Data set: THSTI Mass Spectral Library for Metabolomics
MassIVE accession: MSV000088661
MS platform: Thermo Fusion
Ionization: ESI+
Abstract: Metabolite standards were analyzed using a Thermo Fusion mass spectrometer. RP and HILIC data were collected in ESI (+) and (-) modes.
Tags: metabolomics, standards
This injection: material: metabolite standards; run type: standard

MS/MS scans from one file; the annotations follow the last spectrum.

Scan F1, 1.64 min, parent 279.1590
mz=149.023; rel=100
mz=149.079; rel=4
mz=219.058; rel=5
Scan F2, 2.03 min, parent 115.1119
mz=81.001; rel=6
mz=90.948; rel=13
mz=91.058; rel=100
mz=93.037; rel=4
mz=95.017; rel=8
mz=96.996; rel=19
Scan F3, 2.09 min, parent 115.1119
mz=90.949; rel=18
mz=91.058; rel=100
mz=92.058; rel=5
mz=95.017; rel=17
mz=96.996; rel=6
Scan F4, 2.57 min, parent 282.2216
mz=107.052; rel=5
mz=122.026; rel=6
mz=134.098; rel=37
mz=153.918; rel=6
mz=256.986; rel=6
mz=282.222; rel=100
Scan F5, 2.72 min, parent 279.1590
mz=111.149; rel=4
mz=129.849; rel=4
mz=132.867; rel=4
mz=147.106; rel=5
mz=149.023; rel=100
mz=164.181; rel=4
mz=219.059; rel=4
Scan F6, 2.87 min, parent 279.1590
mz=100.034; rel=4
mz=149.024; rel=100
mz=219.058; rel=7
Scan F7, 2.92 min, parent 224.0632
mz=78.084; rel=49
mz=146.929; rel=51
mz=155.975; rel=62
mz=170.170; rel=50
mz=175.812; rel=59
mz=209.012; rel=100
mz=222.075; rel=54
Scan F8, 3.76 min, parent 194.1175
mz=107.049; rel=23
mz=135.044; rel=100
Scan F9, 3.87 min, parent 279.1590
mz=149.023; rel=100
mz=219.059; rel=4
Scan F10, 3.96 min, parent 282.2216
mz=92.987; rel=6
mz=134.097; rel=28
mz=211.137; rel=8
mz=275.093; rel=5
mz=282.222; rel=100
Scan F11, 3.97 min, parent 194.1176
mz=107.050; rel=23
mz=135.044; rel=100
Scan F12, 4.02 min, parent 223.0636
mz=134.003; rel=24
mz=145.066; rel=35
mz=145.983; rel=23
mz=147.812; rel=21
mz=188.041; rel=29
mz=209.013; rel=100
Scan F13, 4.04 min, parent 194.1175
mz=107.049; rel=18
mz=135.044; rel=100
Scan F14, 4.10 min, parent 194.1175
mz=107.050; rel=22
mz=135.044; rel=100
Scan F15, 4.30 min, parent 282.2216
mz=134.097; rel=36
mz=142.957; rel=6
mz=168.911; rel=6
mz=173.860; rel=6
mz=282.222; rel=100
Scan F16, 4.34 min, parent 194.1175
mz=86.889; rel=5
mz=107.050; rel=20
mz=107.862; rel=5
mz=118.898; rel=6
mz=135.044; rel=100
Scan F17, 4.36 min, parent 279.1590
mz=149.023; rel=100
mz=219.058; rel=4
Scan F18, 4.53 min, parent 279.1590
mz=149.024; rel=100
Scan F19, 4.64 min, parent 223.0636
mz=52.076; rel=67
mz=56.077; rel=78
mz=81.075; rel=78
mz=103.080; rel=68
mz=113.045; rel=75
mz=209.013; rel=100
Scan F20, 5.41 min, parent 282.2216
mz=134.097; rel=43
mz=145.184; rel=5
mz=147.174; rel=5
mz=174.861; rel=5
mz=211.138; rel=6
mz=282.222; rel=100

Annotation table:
F1 (279.1590): C16H23O4+; most likely C16H22O4 as [M+H]+. No structure assigned. Likely class: Benzene and substituted derivatives.
Ranked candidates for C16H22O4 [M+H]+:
Dibutyl phthalate, CCCCOC(=O)c1ccccc1C(=O)OCCCC: 34%
Diisobutyl phthalate, CC(C)COC(=O)c1ccccc1C(=O)OCC(C)C: 8%
Octyl hydrogen phthalate, CCCCCCCCOC(=O)c1ccccc1C(=O)O: 6%
MEHP, CCCCC(CC)COC(=O)c1ccccc1C(=O)O: 5%
other: 47%
Assigned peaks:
149.023 C8H5O3+
F2 (115.1119): Unknown.
F3 (115.1119): Unknown.
F4 (282.2216): C20H28N+; most likely C20H27N as [M+H]+. No structure assigned.
Assigned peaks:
134.098 C9H12N+
282.222 C20H28N+ precursor
F5 (279.1590): C16H23O4+; most likely C16H22O4 as [M+H]+. No structure assigned. Likely class: Benzene and substituted derivatives.
Ranked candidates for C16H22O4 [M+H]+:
Diisobutyl phthalate, CC(C)COC(=O)c1ccccc1C(=O)OCC(C)C: 30%
Dibutyl phthalate, CCCCOC(=O)c1ccccc1C(=O)OCCCC: 7%
Octyl hydrogen phthalate, CCCCCCCCOC(=O)c1ccccc1C(=O)O: 6%
other: 57%
Assigned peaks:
149.023 C8H5O3+
F6 (279.1590): C16H23O4+; most likely C16H22O4 as [M+H]+. No structure assigned. Likely class: Benzene and substituted derivatives.
Ranked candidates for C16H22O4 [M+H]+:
Diisobutyl phthalate, CC(C)COC(=O)c1ccccc1C(=O)OCC(C)C: 30%
Dibutyl phthalate, CCCCOC(=O)c1ccccc1C(=O)OCCCC: 7%
Octyl hydrogen phthalate, CCCCCCCCOC(=O)c1ccccc1C(=O)O: 6%
other: 57%
Assigned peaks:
149.024 C8H5O3+
F7 (224.0632): No annotation.
F8 (194.1175): Composition C11H16NO2+; not identified further.
Assigned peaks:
107.049 C7H7O+ loss of C4H9NO
135.044 C8H7O2+ loss of C3H9N
F9 (279.1590): C16H23O4+; most likely C16H22O4 as [M+H]+. No structure assigned. Likely class: Benzene and substituted derivatives.
Ranked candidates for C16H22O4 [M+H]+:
Dibutyl phthalate, CCCCOC(=O)c1ccccc1C(=O)OCCCC: 34%
Diisobutyl phthalate, CC(C)COC(=O)c1ccccc1C(=O)OCC(C)C: 7%
Octyl hydrogen phthalate, CCCCCCCCOC(=O)c1ccccc1C(=O)O: 6%
MEHP, CCCCC(CC)COC(=O)c1ccccc1C(=O)O: 5%
other: 48%
Assigned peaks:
149.023 C8H5O3+
F10 (282.2216): C20H28N+; most likely C20H27N as [M+H]+. No structure assigned.
Assigned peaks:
134.097 C9H12N+
211.137 C15H17N+•
282.222 C20H28N+ precursor
F11 (194.1176): Composition C11H16NO2+; not identified further.
Assigned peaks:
107.050 C7H7O+ loss of C4H9NO
135.044 C8H7O2+ loss of C3H9N
F12 (223.0636): Unknown.
F13 (194.1175): Composition C11H16NO2+; not identified further.
Assigned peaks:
107.049 C7H7O+ loss of C4H9NO
135.044 C8H7O2+ loss of C3H9N
F14 (194.1175): Composition C11H16NO2+; not identified further.
Assigned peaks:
107.050 C7H7O+ loss of C4H9NO
135.044 C8H7O2+ loss of C3H9N
F15 (282.2216): C20H28N+; most likely C20H27N as [M+H]+. No structure assigned.
Assigned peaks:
134.097 C9H12N+
282.222 C20H28N+ precursor
F16 (194.1175): Composition C11H16NO2+; not identified further.
Assigned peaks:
107.050 C7H7O+ loss of C4H9NO
135.044 C8H7O2+ loss of C3H9N
F17 (279.1590): C16H23O4+; most likely C16H22O4 as [M+H]+. No structure assigned. Likely class: Benzene and substituted derivatives.
Ranked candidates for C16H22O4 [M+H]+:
Diisobutyl phthalate, CC(C)COC(=O)c1ccccc1C(=O)OCC(C)C: 21%
Dibutyl phthalate, CCCCOC(=O)c1ccccc1C(=O)OCCCC: 6%
Octyl hydrogen phthalate, CCCCCCCCOC(=O)c1ccccc1C(=O)O: 5%
other: 68%
Assigned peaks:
149.023 C8H5O3+
F18 (279.1590): C16H23O4+; most likely C16H22O4 as [M+H]+. No structure assigned. Likely class: Benzene and substituted derivatives.
Ranked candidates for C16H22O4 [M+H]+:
Dibutyl phthalate, CCCCOC(=O)c1ccccc1C(=O)OCCCC: 30%
Diisobutyl phthalate, CC(C)COC(=O)c1ccccc1C(=O)OCC(C)C: 7%
Octyl hydrogen phthalate, CCCCCCCCOC(=O)c1ccccc1C(=O)O: 5%
other: 58%
Assigned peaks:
149.024 C8H5O3+
F19 (223.0636): No confident match or formula.
F20 (282.2216): C20H28N+; most likely C20H27N as [M+H]+. No structure assigned. Likely class: Benzene and substituted derivatives.
Assigned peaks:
134.097 C9H12N+
282.222 C20H28N+ precursor
